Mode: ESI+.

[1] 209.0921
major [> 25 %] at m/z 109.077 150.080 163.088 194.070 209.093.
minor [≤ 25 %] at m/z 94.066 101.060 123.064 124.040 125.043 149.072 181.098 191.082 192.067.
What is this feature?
The ion is C10H13N2O3+. Confidence 0.92. CE 30.
Peaks:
m/z 94.066 C6H8N+ (C4H5NO3 lost)
m/z 101.060 C5H9O2+ (C5H4N2O lost)
m/z 109.077 C6H9N2+ (C4H4O3 lost)
m/z 124.040 C6H6NO2+ (C4H7NO lost)
m/z 149.072 C8H9N2O+ (C2H4O2 lost)
m/z 150.080 C8H10N2O+•
m/z 163.088 C9H11N2O+ (CH2O2 lost)
m/z 181.098 C9H13N2O2+ (CO lost)
m/z 191.082 C10H11N2O2+ (H2O lost)
m/z 192.067 C10H10NO3+ (NH3 lost)
m/z 194.070 C9H10N2O3+•
m/z 209.093 C10H13N2O3+ precursor

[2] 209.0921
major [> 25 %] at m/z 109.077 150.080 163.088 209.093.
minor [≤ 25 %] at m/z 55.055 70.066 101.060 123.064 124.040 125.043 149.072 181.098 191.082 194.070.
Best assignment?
The ion is C10H13N2O3+. Confidence 0.92. CE 30.
Peaks:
m/z 55.055 C4H7+ (C6H6N2O3 lost)
m/z 70.066 C4H8N+ (C6H5NO3 lost)
m/z 101.060 C5H9O2+ (C5H4N2O lost)
m/z 109.077 C6H9N2+ (C4H4O3 lost)
m/z 124.040 C6H6NO2+ (C4H7NO lost)
m/z 149.072 C8H9N2O+ (C2H4O2 lost)
m/z 150.080 C8H10N2O+•
m/z 163.088 C9H11N2O+ (CH2O2 lost)
m/z 181.098 C9H13N2O2+ (CO lost)
m/z 191.082 C10H11N2O2+ (H2O lost)
m/z 194.070 C9H10N2O3+•
m/z 209.093 C10H13N2O3+ precursor

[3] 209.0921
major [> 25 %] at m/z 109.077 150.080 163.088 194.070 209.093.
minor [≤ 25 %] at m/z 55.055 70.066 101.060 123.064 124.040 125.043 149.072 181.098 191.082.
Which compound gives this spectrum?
The ion is C10H13N2O3+. Confidence 0.92. CE 30.
Peaks:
m/z 55.055 C4H7+ (C6H6N2O3 lost)
m/z 70.066 C4H8N+ (C6H5NO3 lost)
m/z 101.060 C5H9O2+ (C5H4N2O lost)
m/z 109.077 C6H9N2+ (C4H4O3 lost)
m/z 124.040 C6H6NO2+ (C4H7NO lost)
m/z 149.072 C8H9N2O+ (C2H4O2 lost)
m/z 150.080 C8H10N2O+•
m/z 163.088 C9H11N2O+ (CH2O2 lost)
m/z 181.098 C9H13N2O2+ (CO lost)
m/z 191.082 C10H11N2O2+ (H2O lost)
m/z 194.070 C9H10N2O3+•
m/z 209.093 C10H13N2O3+ precursor

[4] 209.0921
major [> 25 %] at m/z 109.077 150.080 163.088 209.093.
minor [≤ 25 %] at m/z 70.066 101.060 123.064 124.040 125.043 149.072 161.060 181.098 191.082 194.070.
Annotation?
The ion is C10H13N2O3+. Confidence 0.92. CE 30.
Peaks:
m/z 70.066 C4H8N+ (C6H5NO3 lost)
m/z 101.060 C5H9O2+ (C5H4N2O lost)
m/z 109.077 C6H9N2+ (C4H4O3 lost)
m/z 124.040 C6H6NO2+ (C4H7NO lost)
m/z 149.072 C8H9N2O+ (C2H4O2 lost)
m/z 150.080 C8H10N2O+•
m/z 163.088 C9H11N2O+ (CH2O2 lost)
m/z 181.098 C9H13N2O2+ (CO lost)
m/z 191.082 C10H11N2O2+ (H2O lost)
m/z 194.070 C9H10N2O3+•
m/z 209.093 C10H13N2O3+ precursor

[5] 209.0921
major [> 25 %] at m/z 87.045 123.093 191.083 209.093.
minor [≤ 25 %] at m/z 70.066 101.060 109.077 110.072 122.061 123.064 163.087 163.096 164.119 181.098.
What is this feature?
The ion is C10H13N2O3+. Confidence 0.92. CE 30.
Peaks:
m/z 70.066 C4H8N+ (C6H5NO3 lost)
m/z 87.045 C4H7O2+ (C6H6N2O lost)
m/z 101.060 C5H9O2+ (C5H4N2O lost)
m/z 109.077 C6H9N2+ (C4H4O3 lost)
m/z 122.061 C7H8NO+ (C3H5NO2 lost)
m/z 123.093 C7H11N2+ (C3H2O3 lost)
m/z 163.087 C9H11N2O+ (CH2O2 lost)
m/z 181.098 C9H13N2O2+ (CO lost)
m/z 191.083 C10H11N2O2+ (H2O lost)
m/z 209.093 C10H13N2O3+ precursor

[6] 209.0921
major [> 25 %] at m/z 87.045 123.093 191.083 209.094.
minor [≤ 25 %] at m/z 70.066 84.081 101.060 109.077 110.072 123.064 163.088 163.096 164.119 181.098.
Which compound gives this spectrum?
The ion is C10H13N2O3+. Confidence 0.92. CE 30.
Peaks:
m/z 70.066 C4H8N+ (C6H5NO3 lost)
m/z 84.081 C5H10N+ (C5H3NO3 lost)
m/z 87.045 C4H7O2+ (C6H6N2O lost)
m/z 101.060 C5H9O2+ (C5H4N2O lost)
m/z 109.077 C6H9N2+ (C4H4O3 lost)
m/z 123.093 C7H11N2+ (C3H2O3 lost)
m/z 163.088 C9H11N2O+ (CH2O2 lost)
m/z 181.098 C9H13N2O2+ (CO lost)
m/z 191.083 C10H11N2O2+ (H2O lost)
m/z 209.094 C10H13N2O3+ precursor

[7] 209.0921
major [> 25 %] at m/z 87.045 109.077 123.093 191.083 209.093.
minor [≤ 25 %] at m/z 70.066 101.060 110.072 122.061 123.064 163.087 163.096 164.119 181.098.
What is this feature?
The ion is C10H13N2O3+. Confidence 0.92. CE 30.
Peaks:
m/z 70.066 C4H8N+ (C6H5NO3 lost)
m/z 87.045 C4H7O2+ (C6H6N2O lost)
m/z 101.060 C5H9O2+ (C5H4N2O lost)
m/z 109.077 C6H9N2+ (C4H4O3 lost)
m/z 122.061 C7H8NO+ (C3H5NO2 lost)
m/z 123.093 C7H11N2+ (C3H2O3 lost)
m/z 163.087 C9H11N2O+ (CH2O2 lost)
m/z 181.098 C9H13N2O2+ (CO lost)
m/z 191.083 C10H11N2O2+ (H2O lost)
m/z 209.093 C10H13N2O3+ precursor

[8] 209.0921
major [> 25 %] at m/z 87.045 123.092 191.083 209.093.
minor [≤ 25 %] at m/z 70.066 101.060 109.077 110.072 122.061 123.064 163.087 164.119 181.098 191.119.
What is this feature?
The ion is C10H13N2O3+. Confidence 0.91. CE 30.
Peaks:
m/z 70.066 C4H8N+ (C6H5NO3 lost)
m/z 87.045 C4H7O2+ (C6H6N2O lost)
m/z 101.060 C5H9O2+ (C5H4N2O lost)
m/z 109.077 C6H9N2+ (C4H4O3 lost)
m/z 122.061 C7H8NO+ (C3H5NO2 lost)
m/z 123.092 C7H11N2+ (C3H2O3 lost)
m/z 163.087 C9H11N2O+ (CH2O2 lost)
m/z 181.098 C9H13N2O2+ (CO lost)
m/z 191.083 C10H11N2O2+ (H2O lost)
m/z 209.093 C10H13N2O3+ precursor

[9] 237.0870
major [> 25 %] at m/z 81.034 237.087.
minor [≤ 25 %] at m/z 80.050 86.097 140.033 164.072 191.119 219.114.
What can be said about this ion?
Not annotated. CE 30.

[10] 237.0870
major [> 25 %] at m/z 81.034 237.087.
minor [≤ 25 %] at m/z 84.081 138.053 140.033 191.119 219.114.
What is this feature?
Unassigned. CE 30.

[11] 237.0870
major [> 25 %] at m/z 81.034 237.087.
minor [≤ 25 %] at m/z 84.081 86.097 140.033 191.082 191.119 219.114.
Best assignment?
No confident match or formula. CE 30.

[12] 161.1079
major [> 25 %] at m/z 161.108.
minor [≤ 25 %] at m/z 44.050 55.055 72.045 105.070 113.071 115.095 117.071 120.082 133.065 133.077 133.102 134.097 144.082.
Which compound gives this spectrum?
Likely formula C10H12N2 ([M+H]+, ion C10H13N2+). Confidence 0.78. CE 20.
Peaks:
m/z 44.050 C2H6N+ (C8H7N lost)
m/z 55.055 C4H7+ (C6H6N2 lost)
m/z 105.070 C8H9+ (C2H4N2 lost)
m/z 117.071 C9H9+ (CH4N2 lost)
m/z 120.082 C8H10N+ (C2H3N lost)
m/z 133.077 C8H9N2+ (C2H4 lost)
m/z 134.097 C9H12N+ (HCN lost)
m/z 144.082 C10H10N+ (NH3 lost)
m/z 161.108 C10H13N2+ precursor
Ranked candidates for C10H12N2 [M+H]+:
tolazoline, c1ccc(CC2=NCCN2)cc1: 0.15
none of these: 0.85

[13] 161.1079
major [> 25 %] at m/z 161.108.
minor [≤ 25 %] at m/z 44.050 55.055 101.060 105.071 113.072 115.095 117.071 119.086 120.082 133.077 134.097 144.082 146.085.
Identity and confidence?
Likely formula C10H12N2 ([M+H]+, ion C10H13N2+). Confidence 0.87. CE 20.
Peaks:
m/z 44.050 C2H6N+ (C8H7N lost)
m/z 55.055 C4H7+ (C6H6N2 lost)
m/z 105.071 C8H9+ (C2H4N2 lost)
m/z 117.071 C9H9+ (CH4N2 lost)
m/z 119.086 C9H11+ (CH2N2 lost)
m/z 120.082 C8H10N+ (C2H3N lost)
m/z 133.077 C8H9N2+ (C2H4 lost)
m/z 134.097 C9H12N+ (HCN lost)
m/z 144.082 C10H10N+ (NH3 lost)
m/z 146.085 C9H10N2+•
m/z 161.108 C10H13N2+ precursor

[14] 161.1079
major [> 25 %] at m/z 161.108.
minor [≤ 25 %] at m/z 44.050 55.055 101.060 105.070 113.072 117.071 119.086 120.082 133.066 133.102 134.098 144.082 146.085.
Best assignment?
The ion is C10H13N2+. Confidence 0.99. CE 20.
Peaks:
m/z 44.050 C2H6N+ (C8H7N lost)
m/z 55.055 C4H7+ (C6H6N2 lost)
m/z 105.070 C8H9+ (C2H4N2 lost)
m/z 117.071 C9H9+ (CH4N2 lost)
m/z 119.086 C9H11+ (CH2N2 lost)
m/z 120.082 C8H10N+ (C2H3N lost)
m/z 134.098 C9H12N+ (HCN lost)
m/z 144.082 C10H10N+ (NH3 lost)
m/z 146.085 C9H10N2+•
m/z 161.108 C10H13N2+ precursor

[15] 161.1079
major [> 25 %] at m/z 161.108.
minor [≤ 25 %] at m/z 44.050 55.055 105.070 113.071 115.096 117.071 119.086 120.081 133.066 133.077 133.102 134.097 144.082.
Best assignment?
The ion is C10H13N2+. Confidence 0.99. CE 20.
Peaks:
m/z 44.050 C2H6N+ (C8H7N lost)
m/z 55.055 C4H7+ (C6H6N2 lost)
m/z 105.070 C8H9+ (C2H4N2 lost)
m/z 117.071 C9H9+ (CH4N2 lost)
m/z 119.086 C9H11+ (CH2N2 lost)
m/z 120.081 C8H10N+ (C2H3N lost)
m/z 133.077 C8H9N2+ (C2H4 lost)
m/z 134.097 C9H12N+ (HCN lost)
m/z 144.082 C10H10N+ (NH3 lost)
m/z 161.108 C10H13N2+ precursor

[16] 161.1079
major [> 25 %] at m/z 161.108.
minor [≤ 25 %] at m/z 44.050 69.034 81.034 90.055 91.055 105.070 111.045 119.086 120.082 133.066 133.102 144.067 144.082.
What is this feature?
The ion is C10H13N2+. Confidence 0.99. CE 20.
Peaks:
m/z 44.050 C2H6N+ (C8H7N lost)
m/z 91.055 C7H7+ (C3H6N2 lost)
m/z 105.070 C8H9+ (C2H4N2 lost)
m/z 119.086 C9H11+ (CH2N2 lost)
m/z 120.082 C8H10N+ (C2H3N lost)
m/z 144.082 C10H10N+ (NH3 lost)
m/z 161.108 C10H13N2+ precursor

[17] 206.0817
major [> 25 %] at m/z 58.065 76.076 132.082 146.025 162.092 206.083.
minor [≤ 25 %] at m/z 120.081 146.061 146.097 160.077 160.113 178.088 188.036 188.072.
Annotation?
The ion is C11H12NO3+. Confidence 0.98. CE 50.
Peaks:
m/z 58.065 C3H8N+ (C8H4O3 lost)
m/z 120.081 C8H10N+ (C3H2O3 lost)
m/z 132.082 C9H10N+ (C2H2O3 lost)
m/z 146.061 C9H8NO+ (C2H4O2 lost)
m/z 160.077 C10H10NO+ (CH2O2 lost)
m/z 162.092 C10H12NO+ (CO2 lost)
m/z 178.088 C10H12NO2+ (CO lost)
m/z 188.072 C11H10NO2+ (H2O lost)
m/z 206.083 C11H12NO3+ precursor

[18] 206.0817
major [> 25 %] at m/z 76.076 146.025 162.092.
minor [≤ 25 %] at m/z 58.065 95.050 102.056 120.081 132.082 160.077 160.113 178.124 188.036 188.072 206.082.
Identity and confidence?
The ion is C11H12NO3+. Confidence 0.98. CE 50.
Peaks:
m/z 58.065 C3H8N+ (C8H4O3 lost)
m/z 95.050 C6H7O+ (C5H5NO2 lost)
m/z 102.056 C4H8NO2+ (C7H4O lost)
m/z 120.081 C8H10N+ (C3H2O3 lost)
m/z 132.082 C9H10N+ (C2H2O3 lost)
m/z 160.077 C10H10NO+ (CH2O2 lost)
m/z 162.092 C10H12NO+ (CO2 lost)
m/z 188.072 C11H10NO2+ (H2O lost)
m/z 206.082 C11H12NO3+ precursor

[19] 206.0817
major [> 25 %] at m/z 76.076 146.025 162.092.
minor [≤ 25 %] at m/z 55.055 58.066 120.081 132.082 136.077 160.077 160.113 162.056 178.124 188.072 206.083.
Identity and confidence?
The ion is C11H12NO3+. Confidence 0.98. CE 50.
Peaks:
m/z 55.055 C4H7+ (C7H5NO3 lost)
m/z 58.066 C3H8N+ (C8H4O3 lost)
m/z 120.081 C8H10N+ (C3H2O3 lost)
m/z 132.082 C9H10N+ (C2H2O3 lost)
m/z 136.077 C8H10NO+ (C3H2O2 lost)
m/z 160.077 C10H10NO+ (CH2O2 lost)
m/z 162.056 C9H8NO2+ (C2H4O lost)
m/z 162.092 C10H12NO+ (CO2 lost)
m/z 188.072 C11H10NO2+ (H2O lost)
m/z 206.083 C11H12NO3+ precursor

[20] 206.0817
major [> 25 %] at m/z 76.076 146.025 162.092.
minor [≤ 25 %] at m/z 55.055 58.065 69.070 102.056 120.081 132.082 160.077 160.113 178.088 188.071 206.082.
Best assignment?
The ion is C11H12NO3+. Confidence 0.98. CE 50.
Peaks:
m/z 55.055 C4H7+ (C7H5NO3 lost)
m/z 58.065 C3H8N+ (C8H4O3 lost)
m/z 69.070 C5H9+ (C6H3NO3 lost)
m/z 102.056 C4H8NO2+ (C7H4O lost)
m/z 120.081 C8H10N+ (C3H2O3 lost)
m/z 132.082 C9H10N+ (C2H2O3 lost)
m/z 160.077 C10H10NO+ (CH2O2 lost)
m/z 162.092 C10H12NO+ (CO2 lost)
m/z 178.088 C10H12NO2+ (CO lost)
m/z 188.071 C11H10NO2+ (H2O lost)
m/z 206.082 C11H12NO3+ precursor

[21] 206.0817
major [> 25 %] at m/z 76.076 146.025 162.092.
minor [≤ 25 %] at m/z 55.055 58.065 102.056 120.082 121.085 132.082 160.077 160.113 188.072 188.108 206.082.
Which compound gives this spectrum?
The ion is C11H12NO3+. Confidence 0.98. CE 50.
Peaks:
m/z 55.055 C4H7+ (C7H5NO3 lost)
m/z 58.065 C3H8N+ (C8H4O3 lost)
m/z 102.056 C4H8NO2+ (C7H4O lost)
m/z 120.082 C8H10N+ (C3H2O3 lost)
m/z 132.082 C9H10N+ (C2H2O3 lost)
m/z 160.077 C10H10NO+ (CH2O2 lost)
m/z 162.092 C10H12NO+ (CO2 lost)
m/z 188.072 C11H10NO2+ (H2O lost)
m/z 206.082 C11H12NO3+ precursor

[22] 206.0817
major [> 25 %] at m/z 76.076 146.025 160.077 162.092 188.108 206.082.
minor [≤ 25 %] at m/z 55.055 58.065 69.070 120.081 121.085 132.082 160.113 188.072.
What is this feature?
The ion is C11H12NO3+. Confidence 1.00. CE 50.
Peaks:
m/z 55.055 C4H7+ (C7H5NO3 lost)
m/z 58.065 C3H8N+ (C8H4O3 lost)
m/z 69.070 C5H9+ (C6H3NO3 lost)
m/z 120.081 C8H10N+ (C3H2O3 lost)
m/z 132.082 C9H10N+ (C2H2O3 lost)
m/z 160.077 C10H10NO+ (CH2O2 lost)
m/z 162.092 C10H12NO+ (CO2 lost)
m/z 188.072 C11H10NO2+ (H2O lost)
m/z 206.082 C11H12NO3+ precursor

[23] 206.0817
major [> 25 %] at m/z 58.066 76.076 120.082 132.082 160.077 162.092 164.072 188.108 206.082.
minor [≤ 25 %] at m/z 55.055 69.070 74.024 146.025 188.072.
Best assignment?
The ion is C11H12NO3+. Confidence 0.99. CE 50.
Peaks:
m/z 55.055 C4H7+ (C7H5NO3 lost)
m/z 58.066 C3H8N+ (C8H4O3 lost)
m/z 69.070 C5H9+ (C6H3NO3 lost)
m/z 74.024 C2H4NO2+ (C9H8O lost)
m/z 120.082 C8H10N+ (C3H2O3 lost)
m/z 132.082 C9H10N+ (C2H2O3 lost)
m/z 160.077 C10H10NO+ (CH2O2 lost)
m/z 162.092 C10H12NO+ (CO2 lost)
m/z 164.072 C9H10NO2+ (C2H2O lost)
m/z 188.072 C11H10NO2+ (H2O lost)
m/z 206.082 C11H12NO3+ precursor

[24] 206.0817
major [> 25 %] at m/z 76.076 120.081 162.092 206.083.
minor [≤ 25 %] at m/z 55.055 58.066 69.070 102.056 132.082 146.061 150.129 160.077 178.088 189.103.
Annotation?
The ion is C11H12NO3+. Confidence 0.99. CE 50.
Peaks:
m/z 55.055 C4H7+ (C7H5NO3 lost)
m/z 58.066 C3H8N+ (C8H4O3 lost)
m/z 69.070 C5H9+ (C6H3NO3 lost)
m/z 102.056 C4H8NO2+ (C7H4O lost)
m/z 120.081 C8H10N+ (C3H2O3 lost)
m/z 132.082 C9H10N+ (C2H2O3 lost)
m/z 146.061 C9H8NO+ (C2H4O2 lost)
m/z 160.077 C10H10NO+ (CH2O2 lost)
m/z 162.092 C10H12NO+ (CO2 lost)
m/z 178.088 C10H12NO2+ (CO lost)
m/z 206.083 C11H12NO3+ precursor

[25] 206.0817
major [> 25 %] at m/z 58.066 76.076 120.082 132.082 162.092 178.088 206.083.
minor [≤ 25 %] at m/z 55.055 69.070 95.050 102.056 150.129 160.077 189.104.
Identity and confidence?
The ion is C11H12NO3+. Confidence 0.99. CE 50.
Peaks:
m/z 55.055 C4H7+ (C7H5NO3 lost)
m/z 58.066 C3H8N+ (C8H4O3 lost)
m/z 69.070 C5H9+ (C6H3NO3 lost)
m/z 95.050 C6H7O+ (C5H5NO2 lost)
m/z 102.056 C4H8NO2+ (C7H4O lost)
m/z 120.082 C8H10N+ (C3H2O3 lost)
m/z 132.082 C9H10N+ (C2H2O3 lost)
m/z 160.077 C10H10NO+ (CH2O2 lost)
m/z 162.092 C10H12NO+ (CO2 lost)
m/z 178.088 C10H12NO2+ (CO lost)
m/z 206.083 C11H12NO3+ precursor

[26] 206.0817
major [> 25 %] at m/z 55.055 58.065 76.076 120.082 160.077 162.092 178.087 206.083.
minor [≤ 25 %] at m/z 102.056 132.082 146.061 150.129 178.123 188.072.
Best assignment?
The ion is C11H12NO3+. Confidence 0.99. CE 50.
Peaks:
m/z 55.055 C4H7+ (C7H5NO3 lost)
m/z 58.065 C3H8N+ (C8H4O3 lost)
m/z 102.056 C4H8NO2+ (C7H4O lost)
m/z 120.082 C8H10N+ (C3H2O3 lost)
m/z 132.082 C9H10N+ (C2H2O3 lost)
m/z 146.061 C9H8NO+ (C2H4O2 lost)
m/z 160.077 C10H10NO+ (CH2O2 lost)
m/z 162.092 C10H12NO+ (CO2 lost)
m/z 178.087 C10H12NO2+ (CO lost)
m/z 188.072 C11H10NO2+ (H2O lost)
m/z 206.083 C11H12NO3+ precursor

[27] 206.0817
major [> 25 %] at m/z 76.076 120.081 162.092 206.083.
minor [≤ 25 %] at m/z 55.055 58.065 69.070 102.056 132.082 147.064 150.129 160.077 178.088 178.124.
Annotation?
The ion is C11H12NO3+. Confidence 0.99. CE 50.
Peaks:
m/z 55.055 C4H7+ (C7H5NO3 lost)
m/z 58.065 C3H8N+ (C8H4O3 lost)
m/z 69.070 C5H9+ (C6H3NO3 lost)
m/z 102.056 C4H8NO2+ (C7H4O lost)
m/z 120.081 C8H10N+ (C3H2O3 lost)
m/z 132.082 C9H10N+ (C2H2O3 lost)
m/z 160.077 C10H10NO+ (CH2O2 lost)
m/z 162.092 C10H12NO+ (CO2 lost)
m/z 178.088 C10H12NO2+ (CO lost)
m/z 206.083 C11H12NO3+ precursor

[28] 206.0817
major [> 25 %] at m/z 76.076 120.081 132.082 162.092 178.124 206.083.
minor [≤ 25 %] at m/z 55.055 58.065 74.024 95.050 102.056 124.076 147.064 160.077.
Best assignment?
The ion is C11H12NO3+. Confidence 0.99. CE 50.
Peaks:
m/z 55.055 C4H7+ (C7H5NO3 lost)
m/z 58.065 C3H8N+ (C8H4O3 lost)
m/z 74.024 C2H4NO2+ (C9H8O lost)
m/z 95.050 C6H7O+ (C5H5NO2 lost)
m/z 102.056 C4H8NO2+ (C7H4O lost)
m/z 120.081 C8H10N+ (C3H2O3 lost)
m/z 124.076 C7H10NO+ (C4H2O2 lost)
m/z 132.082 C9H10N+ (C2H2O3 lost)
m/z 160.077 C10H10NO+ (CH2O2 lost)
m/z 162.092 C10H12NO+ (CO2 lost)
m/z 206.083 C11H12NO3+ precursor

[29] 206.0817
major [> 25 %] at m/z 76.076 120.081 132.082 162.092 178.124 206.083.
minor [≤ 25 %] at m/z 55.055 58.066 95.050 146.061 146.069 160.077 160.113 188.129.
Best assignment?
The ion is C11H12NO3+. Confidence 0.99. CE 50.
Peaks:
m/z 55.055 C4H7+ (C7H5NO3 lost)
m/z 58.066 C3H8N+ (C8H4O3 lost)
m/z 95.050 C6H7O+ (C5H5NO2 lost)
m/z 120.081 C8H10N+ (C3H2O3 lost)
m/z 132.082 C9H10N+ (C2H2O3 lost)
m/z 146.061 C9H8NO+ (C2H4O2 lost)
m/z 160.077 C10H10NO+ (CH2O2 lost)
m/z 162.092 C10H12NO+ (CO2 lost)
m/z 206.083 C11H12NO3+ precursor

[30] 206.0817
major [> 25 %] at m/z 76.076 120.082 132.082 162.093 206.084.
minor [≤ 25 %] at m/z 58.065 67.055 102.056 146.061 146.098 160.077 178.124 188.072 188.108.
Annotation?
The ion is C11H12NO3+. Confidence 0.99. CE 50.
Peaks:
m/z 58.065 C3H8N+ (C8H4O3 lost)
m/z 67.055 C5H7+ (C6H5NO3 lost)
m/z 102.056 C4H8NO2+ (C7H4O lost)
m/z 120.082 C8H10N+ (C3H2O3 lost)
m/z 132.082 C9H10N+ (C2H2O3 lost)
m/z 146.061 C9H8NO+ (C2H4O2 lost)
m/z 160.077 C10H10NO+ (CH2O2 lost)
m/z 162.093 C10H12NO+ (CO2 lost)
m/z 188.072 C11H10NO2+ (H2O lost)
m/z 206.084 C11H12NO3+ precursor

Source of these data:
Acquired on: Thermo Orbitrap Exploris 480
Preparation in this study: Lyophilized feces extracted with ice-cold 50% methanol, bead homogenized, filtered, C18 SPE in 96-well plate, reconstituted in 2% acetonitrile; reversed-phase CORTECS T3 UPLC, Exploris 480 positive PRM.
Extract: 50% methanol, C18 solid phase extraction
Material: feces
Clinical group: healthy control
Sample metadata: condition: Control; sample source: Fecal sample
Title: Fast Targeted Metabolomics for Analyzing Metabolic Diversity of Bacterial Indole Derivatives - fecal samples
